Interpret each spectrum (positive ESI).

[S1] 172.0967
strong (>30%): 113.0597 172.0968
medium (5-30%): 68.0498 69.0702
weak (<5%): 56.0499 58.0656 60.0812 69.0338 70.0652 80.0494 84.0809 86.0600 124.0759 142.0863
Ion formula C8H14NO3+; adduct and structure open. (p = 0.99). Eluted at 0.4 min.
Peaks: 68.0498: C4H6N+; 69.0702: C5H9+; 86.0600: C4H8NO+ loss of C4H6O2; 113.0597: C6H9O2+ loss of C2H5NO; 142.0863: C7H12NO2+ loss of CH2O; 172.0968: precursor

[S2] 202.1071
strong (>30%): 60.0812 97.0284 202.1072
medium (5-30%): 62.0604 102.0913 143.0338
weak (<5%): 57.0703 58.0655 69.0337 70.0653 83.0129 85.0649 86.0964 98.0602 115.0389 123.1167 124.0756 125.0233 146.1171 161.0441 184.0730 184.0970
Ion formula C9H16NO4+; adduct and structure open. (p = 0.96). Eluted at 0.3 min.
Peaks: 60.0812: C3H10N+; 62.0604: C2H8NO+; 69.0337: C4H5O+; 85.0649: C5H9O+; 86.0964: C5H12N+; 97.0284: C5H5O2+; 102.0913: C5H12NO+; 115.0389: C5H7O3+ loss of C4H9NO; 125.0233: C6H5O3+ loss of C3H11NO; 143.0338: C6H7O4+ loss of C3H9N; 202.1072: precursor

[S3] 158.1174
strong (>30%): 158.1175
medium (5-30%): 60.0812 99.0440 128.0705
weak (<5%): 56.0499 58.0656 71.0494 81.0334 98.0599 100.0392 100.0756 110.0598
Ion formula C8H16NO2+; adduct and structure open. (p = 0.99). Eluted at 0.3 min.
Ranked candidates for C8H16NO2 [M]+: trimethyl-[(5-oxooxolan-2-yl)methyl]azanium, C[N+](C)(C)CC1CCC(=O)O1: 0.16; 3-carboxybut-2-enyl(trimethyl)azanium, CC(=CC[N+](C)(C)C)C(=O)O: 0.04; (2-hydroxy-3-oxopent-4-enyl)-trimethylazanium, C=CC(=O)C(O)C[N+](C)(C)C: 0.03; none of these: 0.77
Peaks: 56.0499: C3H6N+; 58.0656: C3H8N+; 60.0812: C3H10N+ loss of C5H6O2; 71.0494: C4H7O+ loss of C4H9NO; 81.0334: C5H5O+ loss of C3H11NO; 98.0599: C5H8NO+ loss of C3H8O; 99.0440: C5H7O2+ loss of C3H9N; 100.0756: C5H10NO+ loss of C3H6O; 110.0598: C6H8NO+ loss of C2H8O; 128.0705: C6H10NO2+ loss of C2H6; 158.1175: precursor

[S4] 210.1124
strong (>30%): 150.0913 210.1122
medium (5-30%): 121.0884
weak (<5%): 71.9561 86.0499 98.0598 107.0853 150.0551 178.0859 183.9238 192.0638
Likely formula C11H15NO3 ([M+H]+, ion C11H16NO3+). (p = 0.94). Eluted at 0.4 min.
Peaks: 121.0884: C8H11N+•; 150.0913: C9H12NO+ loss of C2H4O2; 210.1122: precursor

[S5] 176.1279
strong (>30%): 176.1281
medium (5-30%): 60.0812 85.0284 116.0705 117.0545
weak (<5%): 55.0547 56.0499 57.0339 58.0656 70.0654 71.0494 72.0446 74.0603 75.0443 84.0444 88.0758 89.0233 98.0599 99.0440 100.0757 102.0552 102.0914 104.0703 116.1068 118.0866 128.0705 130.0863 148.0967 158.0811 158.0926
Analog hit: Carnitine | C[N+](C)(C)CC(O)CC(=O)O | [M]+ | delta +14.0157 | +CH2. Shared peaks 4, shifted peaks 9. Ion formula C8H18NO3+. The link is tentative. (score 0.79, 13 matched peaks). Eluted at 0.4 min.
Peaks: 55.0547: C4H7+; 56.0499: C3H6N+; 57.0339: C3H5O+; 58.0656: C3H8N+; 60.0812: C3H10N+; 70.0654: C4H8N+; 71.0494: C4H7O+; 72.0446: C3H6NO+; 74.0603: C3H8NO+; 84.0444: C4H6NO+ loss of C4H12O2; 85.0284: C4H5O2+ loss of C4H13NO; 98.0599: C5H8NO+ loss of C3H10O2; 99.0440: C5H7O2+ loss of C3H11NO; 102.0552: C4H8NO2+ loss of C4H10O; 102.0914: C5H12NO+ loss of C3H6O2; 116.0705: C5H10NO2+ loss of C3H8O; 116.1068: C6H14NO+ loss of C2H4O2; 117.0545: C5H9O3+ loss of C3H9N; 176.1281: precursor

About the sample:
Source given for the study: environmental samples
MS platform: Q Exactive
Preparation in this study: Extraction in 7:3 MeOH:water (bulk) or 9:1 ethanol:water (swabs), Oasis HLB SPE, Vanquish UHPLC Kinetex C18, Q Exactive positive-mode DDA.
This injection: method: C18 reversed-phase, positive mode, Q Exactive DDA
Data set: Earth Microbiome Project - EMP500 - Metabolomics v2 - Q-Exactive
